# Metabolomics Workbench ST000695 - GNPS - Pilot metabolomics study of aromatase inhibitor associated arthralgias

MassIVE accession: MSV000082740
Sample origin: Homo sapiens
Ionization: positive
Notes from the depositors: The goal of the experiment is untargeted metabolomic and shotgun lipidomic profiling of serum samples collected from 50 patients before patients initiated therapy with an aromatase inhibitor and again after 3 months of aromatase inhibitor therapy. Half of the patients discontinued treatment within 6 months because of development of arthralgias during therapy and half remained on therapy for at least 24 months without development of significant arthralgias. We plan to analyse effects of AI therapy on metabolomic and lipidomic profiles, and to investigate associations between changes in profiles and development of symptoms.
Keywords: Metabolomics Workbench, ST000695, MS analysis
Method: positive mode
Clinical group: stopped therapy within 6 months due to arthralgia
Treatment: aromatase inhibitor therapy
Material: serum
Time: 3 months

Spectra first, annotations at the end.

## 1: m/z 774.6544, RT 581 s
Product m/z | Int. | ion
774.6544 | 100 | C46H89NNaO6+ precursor
551.4998 | 45 | 
501.3914 | 34 | C30H54NaO4+
756.5372 | 10 | 
184.0703 | 7 | 
161.1309 | 3 | 
757.6598 | 2 | 
520.5143 | 1 | 
185.0761 | 1 | 
## 2: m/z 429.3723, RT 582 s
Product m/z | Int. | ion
429.3724 | 100 | C29H49O2+ precursor
165.0911 | 26 | C10H13O2+
177.0903 | 6 | C11H13O2+
195.0346 | 6 | 
383.3241 | 4 | 
371.0561 | 4 | 
359.2988 | 4 | 
219.1376 | 4 | C14H19O2+
319.1925 | 3 | 
191.1069 | 3 | C12H15O2+
149.1001 | 3 | 
163.1104 | 3 | C11H15O+
237.0868 | 2 | 
203.1092 | 2 | 
201.1215 | 2 | 
205.1237 | 2 | 
175.1088 | 2 | 
173.1371 | 2 | 
235.0712 | 1 | 
57.0761 | 1 | 
173.0972 | 1 | C12H13O+
371.0762 | 1 | 
## 3: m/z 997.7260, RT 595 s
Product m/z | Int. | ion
429.3732 | 100 | C29H49O2+
997.7188 | 85 | C65H98NaO6+ precursor
195.0353 | 25 | 
623.4976 | 12 | C39H68NaO4+
445.3675 | 10 | 
196.0381 | 7 | 
647.5237 | 6 | 
295.1032 | 6 | 
221.0877 | 6 | 
651.5262 | 6 | 
337.2684 | 5 | 
296.0979 | 5 | 
797.6469 | 4 | 
369.1170 | 3 | 
222.0885 | 3 | 
116.9701 | 2 | 
647.4958 | 2 | 
297.1043 | 2 | 
487.4230 | 2 | 
208.0328 | 2 | 
## 4: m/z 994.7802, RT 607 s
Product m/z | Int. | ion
994.7820 | 100 | C65H104NO6+ precursor
649.5156 | 24 | C43H69O4+
800.6763 | 15 | C50H90NO6+
647.4973 | 3 | 
695.4978 | 3 | C47H67O4+
549.4831 | 2 | 
977.7750 | 1 | 
977.7400 | 1 | 
339.2902 | 1 | C21H39O3+
799.6822 | 1 | C51H91O6+
673.5156 | 1 | C45H69O4+
217.0173 | 1 | 
758.5790 | 1 | 
671.4949 | 1 | 
799.6578 | 1 | 
311.2346 | 1 | 
293.2295 | 1 | 
621.4802 | 1 | 
651.5373 | 1 | 
623.5175 | 1 | 
876.7108 | 1 | 
623.4884 | 1 | 
## 5: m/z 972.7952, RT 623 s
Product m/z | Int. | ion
972.7989 | 100 | C63H106NO6+ precursor
627.5338 | 14 | C41H71O4+
651.5320 | 10 | C43H71O4+
955.7798 | 4 | C63H103O6+ loss of NH3
625.5185 | 4 | C41H69O4+
671.5001 | 3 | C45H67O4+
341.3032 | 2 | C21H41O3+
649.5184 | 2 | C43H69O4+
269.2299 | 1 | 
203.1792 | 1 | C15H23+
653.5479 | 1 | C43H73O4+
311.2384 | 1 | C22H31O+
673.5325 | 1 | 
969.7025 | 1 | 
599.4990 | 1 | 
339.2859 | 1 | 
385.2765 | 1 | 
827.7005 | 1 | 
## 6: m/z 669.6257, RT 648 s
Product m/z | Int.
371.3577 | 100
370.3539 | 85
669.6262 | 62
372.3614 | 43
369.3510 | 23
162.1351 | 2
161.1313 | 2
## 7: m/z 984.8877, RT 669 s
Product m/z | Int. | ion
984.8890 | 100 | C63H118NO6+ precursor
685.6124 | 20 | C45H81O4+
601.5161 | 14 | C39H69O4+
687.6241 | 13 | C45H83O4+
967.8661 | 7 | C63H115O6+ loss of NH3
603.5374 | 3 | C39H71O4+
711.6266 | 3 | C47H83O4+
575.5037 | 2 | C37H67O4+
683.6059 | 2 | 
661.6083 | 1 | C43H81O4+
713.6463 | 1 | C47H85O4+
577.5125 | 1 | 
659.6005 | 1 | C43H79O4+
573.4889 | 1 | C37H65O4+
662.6047 | 1 | 
949.8766 | 1 | 
949.8514 | 1 | 
631.5778 | 1 | 
## 8: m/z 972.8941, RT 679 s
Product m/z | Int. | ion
972.8930 | 100 | C62H118NO6+ precursor
673.6082 | 22 | C44H81O4+
675.6335 | 14 | 
603.5298 | 12 | C39H71O4+
575.5071 | 6 | 
601.5131 | 6 | 
699.6160 | 5 | C45H81NO4+•
699.6484 | 5 | C43H87O6+
577.5143 | 3 | 
687.6399 | 3 | 
954.9390 | 3 | 
955.8529 | 2 | 
954.9637 | 2 | 
604.5469 | 2 | C35H74NO6+
625.5100 | 2 | 
561.4998 | 1 | 
671.5904 | 1 | 
603.0406 | 1 | 
645.6244 | 1 | 
195.0382 | 1 | 
603.5728 | 1 | 
701.6392 | 1 | 
## 9: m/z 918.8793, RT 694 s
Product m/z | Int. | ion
918.8795 | 100 | C59H116NO5+ precursor
619.5995 | 71 | C41H79O3+
645.6152 | 68 | C43H81O3+
621.6127 | 63 | 
647.6243 | 22 | 
575.5065 | 19 | 
901.8672 | 13 | 
617.5834 | 10 | C41H77O3+
369.3517 | 5 | C27H45+
547.4642 | 4 | 
613.8865 | 4 | 
603.5307 | 4 | 
673.6348 | 3 | 
915.9614 | 2 | 
577.5211 | 2 | 
## 10: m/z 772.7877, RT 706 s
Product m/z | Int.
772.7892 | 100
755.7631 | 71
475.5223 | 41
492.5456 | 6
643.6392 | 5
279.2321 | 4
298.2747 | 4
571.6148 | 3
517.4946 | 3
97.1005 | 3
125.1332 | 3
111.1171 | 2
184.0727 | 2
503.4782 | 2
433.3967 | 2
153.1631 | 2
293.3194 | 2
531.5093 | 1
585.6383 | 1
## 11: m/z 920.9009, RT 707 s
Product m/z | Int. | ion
647.6336 | 100 | C43H83O3+
920.8983 | 85 | C59H118NO5+ precursor
621.6161 | 77 | C41H81O3+
619.6026 | 17 | C41H79O3+
577.5187 | 17 | 
903.8731 | 15 | C59H115O5+ loss of NH3
605.5544 | 5 | 
649.6451 | 4 | C43H85O3+
369.3526 | 4 | 
675.6664 | 4 | 
551.5043 | 3 | 
593.5898 | 3 | 
623.5757 | 2 | 

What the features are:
1 (774.6544): Composition C46H89NNaO6+; not identified further. This ion alone may not settle the call.
2 (429.3723): Composition C29H49O2+; not identified further.
3 (997.7260): Best ion formula, uncertain: C65H98NaO6+.
4 (994.7802): Composition C65H104NO6+; not identified further.
5 (972.7952): Lipid: TG 60:10 (C63H102O6, [M+NH4]+).
6 (669.6257): Unknown.
7 (984.8877): Likely formula C63H114O6 ([M+NH4]+, ion C63H118NO6+). Class: Glycerolipids.
8 (972.8941): Composition C62H118NO6+; not identified further. Class: Glycerolipids.
9 (918.8793): Composition C59H116NO5+; not identified further.
10 (772.7877): Unknown.
11 (920.9009): Best ion formula, uncertain: C59H118NO5+.
